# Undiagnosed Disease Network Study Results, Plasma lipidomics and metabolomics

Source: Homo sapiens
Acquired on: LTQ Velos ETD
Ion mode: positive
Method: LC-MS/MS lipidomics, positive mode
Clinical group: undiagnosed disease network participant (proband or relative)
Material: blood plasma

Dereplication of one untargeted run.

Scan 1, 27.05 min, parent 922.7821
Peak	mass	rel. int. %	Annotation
1	339.2528	5	C20H35O4+
2	575.4924	37	C36H65NO4+•
3	599.5199	5
4	601.5211	100	C39H69O4+
5	603.5332	30	C39H71O4+
6	623.5099	28	C37H69NO6+•
7	625.5107	24
8	649.5237	13
9	887.7485	7	C59H99O5+ (H2O + NH3 lost)
10	905.7545	92
ID: The ion is C59H104NO6+. Likely class: Glycerolipids. Confidence 0.92.

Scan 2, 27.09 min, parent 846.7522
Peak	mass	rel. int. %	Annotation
1	95.0853	21	C7H11+
2	109.1010	16	C8H13+
3	121.1013	11	C9H13+
4	123.1169	11	C9H15+
5	237.2220	11	C16H29O+
6	547.4732	31	C35H63O4+
7	549.4883	100	C35H65O4+
8	573.4877	73	C37H65O4+
9	575.5032	68	C37H67O4+
10	601.5195	25	C39H69O4+
ID: Lipid: TG 50:3 (C53H96O6, [M+NH4]+).

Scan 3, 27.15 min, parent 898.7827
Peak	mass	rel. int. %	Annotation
1	95.0853	19	C7H11+
2	109.1012	14	C8H13+
3	121.1011	18	C9H13+
4	135.1167	13	C10H15+
5	263.2369	17	C18H31O+
6	265.2530	15	C18H33O+
7	599.5032	76	C39H67O4+
8	600.5054	13
9	601.5184	100	C39H69O4+
10	882.7643	13	C57H102O6+•
ID: [M+NH4]+ of TG 54:5, C57H100O6 (rule-based lipid annotation). Sum composition; the individual chains are not resolved.

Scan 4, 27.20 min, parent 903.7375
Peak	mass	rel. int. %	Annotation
1	599.5042	10
2	601.5190	10
3	603.5349	4
4	621.4854	14
5	622.4890	5
6	623.5012	14
7	624.5045	4
8	625.5172	7
9	647.5007	4	C41H68NaO4+
10	903.7412	100	C57H100NaO6+ precursor
ID: Likely formula C57H100O6 ([M+Na]+, ion C57H100NaO6+). Likely class: Glycerolipids. Confidence 0.97.

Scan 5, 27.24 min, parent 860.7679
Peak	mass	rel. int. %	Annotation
1	95.0853	26	C7H11+
2	109.1008	15	C8H13+
3	121.1012	14	C9H13+
4	123.1174	14	C9H15+
5	263.2370	16	C18H31O+
6	561.4874	67	C36H65O4+
7	563.5039	100	C36H67O4+
8	575.5047	42	C37H67O4+
9	587.5051	37	C38H67O4+
10	601.5208	65	C39H69O4+
ID: Level 3: TG 51:3 | C54H98O6 | [M+NH4]+.

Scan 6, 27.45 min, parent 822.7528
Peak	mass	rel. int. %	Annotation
1	95.0853	13	C7H11+
2	109.1011	10	C8H13+
3	123.1169	6	C9H15+
4	211.2058	8	C14H27O+
5	239.2370	11	C16H31O+
6	265.2530	7	C18H33O+
7	523.4726	61	C33H63O4+
8	549.4885	100	C35H65O4+
9	551.5038	24	C35H67O4+
10	577.5199	47	C37H69O4+
ID: Level 3: TG 48:1 | C51H96O6 | [M+NH4]+. Only the total of carbons and double bonds is known.

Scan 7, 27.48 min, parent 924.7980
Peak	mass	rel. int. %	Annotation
1	95.0854	38	C7H11+
2	109.1011	23	C8H13+
3	119.0856	26	C9H11+
4	133.1013	26	C10H13+
5	203.1796	49	C15H23+
6	337.2741	24	C21H37O3+
7	341.3052	29	C21H41O3+
8	577.5198	53	C37H69O4+
9	603.5352	100	C39H71O4+
10	625.5197	26	C41H69O4+
ID: Lipid: TG 56:6 (C59H102O6, [M+NH4]+). Sum composition; the individual chains are not resolved.

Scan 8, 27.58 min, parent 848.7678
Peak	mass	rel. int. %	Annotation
1	95.0852	13	C7H11+
2	109.1010	8	C8H13+
3	123.1166	9	C9H15+
4	239.2369	13	C16H31O+
5	263.2369	7	C18H31O+
6	549.4881	17	C35H65O4+
7	551.5037	55	C35H67O4+
8	575.5029	100	C37H67O4+
9	576.5057	6
10	577.5200	11	C37H69O4+
ID: Level 3: TG 50:2 | C53H98O6 | [M+NH4]+. Only the total of carbons and double bonds is known.

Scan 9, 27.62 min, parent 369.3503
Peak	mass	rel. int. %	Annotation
1	109.1012	10	C8H13+
2	135.1171	16	C10H15+
3	147.1171	23	C11H15+
4	149.1327	9	C11H17+
5	161.1328	21	C12H17+
6	175.1485	10	C13H19+
7	215.1798	8	C16H23+
8	243.2112	9	C18H27+
9	259.2423	8	C19H31+
10	369.3519	100	C27H45+ precursor
ID: The ion is C27H45+. Likely class: Steroids and steroid derivatives. Confidence 1.00.

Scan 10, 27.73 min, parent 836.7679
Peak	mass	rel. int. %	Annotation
1	95.0853	19	C7H11+
2	109.1011	14	C8H13+
3	123.1169	9	C9H15+
4	239.2372	12	C16H31O+
5	265.2527	11	C18H33O+
6	537.4881	73	C34H65O4+
7	549.4879	8	C35H65O4+
8	551.5040	19	C35H67O4+
9	563.5034	100	C36H67O4+
10	577.5193	61	C37H69O4+
ID: Lipid: TG 49:1 (C52H98O6, [M+NH4]+).

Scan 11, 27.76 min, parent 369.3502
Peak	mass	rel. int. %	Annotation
1	109.1012	6	C8H13+
2	135.1171	11	C10H15+
3	147.1171	15	C11H15+
4	149.1328	6	C11H17+
5	161.1328	14	C12H17+
6	175.1484	7	C13H19+
7	215.1798	5	C16H23+
8	243.2112	6	C18H27+
9	259.2423	6	C19H31+
10	369.3519	100	C27H45+ precursor
ID: The ion is C27H45+. Likely class: Steroids and steroid derivatives. Confidence 1.00.

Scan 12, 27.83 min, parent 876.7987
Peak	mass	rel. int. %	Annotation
1	95.0854	8	C7H11+
2	97.1010	4	C7H13+
3	109.1008	8	C8H13+
4	121.1011	6	C9H13+
5	135.1167	4	C10H15+
6	239.2374	4	C16H31O+
7	247.2427	5	C18H31+
8	265.2523	16	C18H33O+
9	577.5192	100	C37H69O4+
10	603.5348	53	C39H71O4+
ID: triacylglycerol; TG 52:2; C55H102O6; [M+NH4]+.

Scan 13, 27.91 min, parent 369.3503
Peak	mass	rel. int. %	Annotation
1	109.1011	7	C8H13+
2	135.1169	11	C10H15+
3	147.1170	16	C11H15+
4	149.1326	6	C11H17+
5	161.1326	14	C12H17+
6	175.1483	7	C13H19+
7	215.1796	6	C16H23+
8	243.2110	6	C18H27+
9	259.2421	6	C19H31+
10	369.3516	100	C27H45+ precursor
ID: The ion is C27H45+. Likely class: Steroids and steroid derivatives. Confidence 1.00.

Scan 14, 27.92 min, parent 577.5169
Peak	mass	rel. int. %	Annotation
1	95.0854	39	C7H11+
2	97.1010	18	C7H13+
3	109.1011	28	C8H13+
4	121.1013	16	C9H13+
5	123.1169	15	C9H15+
6	135.1170	17	C10H15+
7	149.1327	10	C11H17+
8	239.2374	15	C16H31O+
9	265.2530	21	C18H33O+
10	577.5200	100	C37H69O4+ precursor
ID: The ion is C37H69O4+. Likely class: Glycerolipids. Confidence 1.00.

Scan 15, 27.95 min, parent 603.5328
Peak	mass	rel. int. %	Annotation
1	95.0854	39	C7H11+
2	97.1011	21	C7H13+
3	109.1012	28	C8H13+
4	121.1013	30	C9H13+
5	123.1170	13	C9H15+
6	135.1171	31	C10H15+
7	149.1328	16	C11H17+
8	247.2424	16	C18H31+
9	265.2531	35	C18H33O+
10	603.5356	100	C39H71O4+ precursor
ID: The ion is C39H71O4+. Likely class: Glycerolipids. Confidence 1.00.

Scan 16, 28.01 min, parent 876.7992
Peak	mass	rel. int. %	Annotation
1	95.0857	11	C7H11+
2	109.1017	6	C8H13+
3	144.1059	6
4	247.2411	7	C18H31+
5	265.2525	12	C18H33O+
6	577.5194	100	C37H69O4+
7	579.5399	7
8	603.5363	65	C39H71O4+
9	656.4576	6
10	722.1326	6
ID: Level 3: TG 52:2 | C55H102O6 | [M+NH4]+. Sum composition; the individual chains are not resolved.

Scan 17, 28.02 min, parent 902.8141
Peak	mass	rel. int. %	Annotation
1	95.0853	16	C7H11+
2	97.1013	7	C7H13+
3	109.1012	13	C8H13+
4	121.1014	8	C9H13+
5	123.1169	7	C9H15+
6	135.1171	11	C10H15+
7	265.2527	15	C18H33O+
8	601.5189	37	C39H69O4+
9	603.5354	100	C39H71O4+
10	605.5504	37	C39H73O4+
ID: [M+NH4]+ of TG 54:3, C57H104O6 (rule-based lipid annotation). Only the total of carbons and double bonds is known.

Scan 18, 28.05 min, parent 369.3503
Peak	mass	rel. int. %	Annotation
1	109.1012	7	C8H13+
2	135.1171	11	C10H15+
3	147.1171	14	C11H15+
4	149.1328	6	C11H17+
5	161.1328	14	C12H17+
6	175.1485	6	C13H19+
7	215.1798	5	C16H23+
8	243.2112	6	C18H27+
9	259.2424	6	C19H31+
10	369.3520	100	C27H45+ precursor
ID: The ion is C27H45+. Likely class: Steroids and steroid derivatives. Confidence 1.00.

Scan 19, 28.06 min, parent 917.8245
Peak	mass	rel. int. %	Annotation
1	95.0853	19	C7H11+
2	109.1009	13	C8H13+
3	121.1013	13	C9H13+
4	265.2536	16	C18H33O+
5	603.5335	21
6	604.5370	42
7	617.5490	50
8	618.5540	100
9	619.5616	10
10	620.5677	15
ID: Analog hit: TG 53:3 | [M+NH4]+ | delta +29.0265 | +CH3N. That gives C57H105NO6 ([M+NH4]+). The formula is firmer than the structure.

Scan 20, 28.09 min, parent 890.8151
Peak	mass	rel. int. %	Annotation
1	95.0853	16	C7H11+
2	97.1012	6	C7H13+
3	109.1012	7	C8H13+
4	121.1013	6	C9H13+
5	265.2527	15	C18H33O+
6	283.8590	5
7	577.5102	14
8	591.5349	100	C38H71O4+
9	603.5348	43	C39H71O4+
10	617.5513	17	C40H73O4+
ID: [M+NH4]+ of TG 53:2, C56H104O6 (rule-based lipid annotation).

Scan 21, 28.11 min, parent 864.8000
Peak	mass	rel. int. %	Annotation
1	95.0853	16	C7H11+
2	97.1010	7	C7H13+
3	109.1010	12	C8H13+
4	239.2369	8	C16H31O+
5	265.2527	11	C18H33O+
6	551.5010	6	C35H67O4+
7	563.5037	12	C36H67O4+
8	565.5186	100	C36H69O4+
9	577.5192	83	C37H69O4+
10	591.5350	99	C38H71O4+
ID: Level 3: TG 51:1 | C54H102O6 | [M+NH4]+.

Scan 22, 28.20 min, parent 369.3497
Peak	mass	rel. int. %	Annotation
1	109.1012	7	C8H13+
2	135.1170	11	C10H15+
3	147.1171	15	C11H15+
4	149.1327	6	C11H17+
5	161.1327	15	C12H17+
6	175.1484	7	C13H19+
7	215.1797	6	C16H23+
8	243.2111	6	C18H27+
9	259.2422	6	C19H31+
10	369.3517	100	C27H45+ precursor
ID: The ion is C27H45+. Likely class: Steroids and steroid derivatives. Confidence 1.00.

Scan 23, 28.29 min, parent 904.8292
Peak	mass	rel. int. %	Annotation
1	95.0855	13	C7H11+
2	97.1013	8	C7H13+
3	109.1011	8	C8H13+
4	121.1012	9	C9H13+
5	135.1167	7	C10H15+
6	265.2535	16	C18H33O+
7	577.5192	15	C37H69O4+
8	603.5347	46	C39H71O4+
9	605.5502	100	C39H73O4+
10	631.5652	15	C41H75O4+
ID: [M+NH4]+ of TG 54:2, C57H106O6 (rule-based lipid annotation). Sum composition; the individual chains are not resolved.

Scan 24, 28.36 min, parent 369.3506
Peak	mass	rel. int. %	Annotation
1	109.1011	7	C8H13+
2	135.1170	10	C10H15+
3	147.1171	15	C11H15+
4	149.1328	6	C11H17+
5	161.1328	15	C12H17+
6	175.1484	7	C13H19+
7	215.1798	5	C16H23+
8	243.2112	6	C18H27+
9	259.2423	6	C19H31+
10	369.3518	100	C27H45+ precursor
ID: The ion is C27H45+. Likely class: Steroids and steroid derivatives. Confidence 1.00.

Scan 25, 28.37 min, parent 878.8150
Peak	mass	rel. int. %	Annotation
1	95.0852	21	C7H11+
2	97.1011	10	C7H13+
3	109.1010	14	C8H13+
4	111.1169	7	C8H15+
5	123.1168	9	C9H15+
6	239.2372	12	C16H31O+
7	265.2528	17	C18H33O+
8	577.5195	96	C37H69O4+
9	579.5352	91	C37H71O4+
10	605.5501	100	C39H73O4+
ID: triacylglycerol; TG 52:1; C55H104O6; [M+NH4]+. Only the total of carbons and double bonds is known.

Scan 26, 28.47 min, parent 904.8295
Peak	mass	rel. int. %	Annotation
1	95.0854	12	C7H11+
2	97.1011	7	C7H13+
3	109.1011	9	C8H13+
4	121.1012	6	C9H13+
5	135.1170	7	C10H15+
6	265.2529	16	C18H33O+
7	603.5353	71	C39H71O4+
8	605.5505	100	C39H73O4+
9	607.5665	14	C39H75O4+
10	631.5663	8	C41H75O4+
ID: Lipid: TG 54:2 (C57H106O6, [M+NH4]+).

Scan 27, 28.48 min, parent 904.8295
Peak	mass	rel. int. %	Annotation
1	577.4993	7
2	603.6078	75	C41H79O2+
3	605.5356	100	C38H71NO4+•
4	607.5469	15
5	631.5674	9	C41H75O4+
6	887.7918	11
ID: The ion is C57H110NO6+. Likely class: Glycerolipids. Confidence 0.92.

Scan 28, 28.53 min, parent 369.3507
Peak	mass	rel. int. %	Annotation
1	109.1011	6	C8H13+
2	135.1170	10	C10H15+
3	147.1170	14	C11H15+
4	149.1327	6	C11H17+
5	161.1327	15	C12H17+
6	175.1484	6	C13H19+
7	215.1798	6	C16H23+
8	243.2112	6	C18H27+
9	259.2422	6	C19H31+
10	369.3517	100	C27H45+ precursor
ID: The ion is C27H45+. Likely class: Steroids and steroid derivatives. Confidence 1.00.

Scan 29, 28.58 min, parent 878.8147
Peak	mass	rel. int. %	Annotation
1	95.0854	21	C7H11+
2	97.1011	10	C7H13+
3	109.1011	14	C8H13+
4	123.1171	9	C9H15+
5	239.2376	10	C16H31O+
6	265.2534	14	C18H33O+
7	577.5199	86	C37H69O4+
8	578.5240	15
9	579.5338	99	C37H71O4+
10	605.5500	100	C39H73O4+
ID: [M+NH4]+ of TG 52:1, C55H104O6 (rule-based lipid annotation).

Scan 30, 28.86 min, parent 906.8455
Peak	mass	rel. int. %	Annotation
1	95.0853	11	C7H11+
2	97.1010	7	C7H13+
3	109.1010	9	C8H13+
4	123.1167	5	C9H15+
5	265.2527	10	C18H33O+
6	267.2683	8	C18H35O+
7	577.5191	11	C37H69O4+
8	605.5497	100	C39H73O4+
9	607.5654	59	C39H75O4+
10	633.5808	13	C41H77O4+
ID: Lipid: TG 54:1 (C57H108O6, [M+NH4]+). Sum composition; the individual chains are not resolved.

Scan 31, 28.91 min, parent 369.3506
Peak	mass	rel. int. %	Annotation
1	109.1011	7	C8H13+
2	135.1169	10	C10H15+
3	147.1169	15	C11H15+
4	149.1326	6	C11H17+
5	161.1326	15	C12H17+
6	175.1482	7	C13H19+
7	215.1795	5	C16H23+
8	243.2109	6	C18H27+
9	259.2420	6	C19H31+
10	369.3515	100	C27H45+ precursor
ID: The ion is C27H45+. Likely class: Steroids and steroid derivatives. Confidence 1.00.

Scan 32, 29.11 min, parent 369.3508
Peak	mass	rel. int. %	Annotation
1	109.1010	6	C8H13+
2	135.1168	11	C10H15+
3	147.1169	13	C11H15+
4	149.1325	6	C11H17+
5	161.1325	14	C12H17+
6	175.1482	8	C13H19+
7	215.1794	6	C16H23+
8	243.2107	6	C18H27+
9	259.2419	6	C19H31+
10	369.3513	100	C27H45+ precursor
ID: The ion is C27H45+. Likely class: Steroids and steroid derivatives. Confidence 1.00.
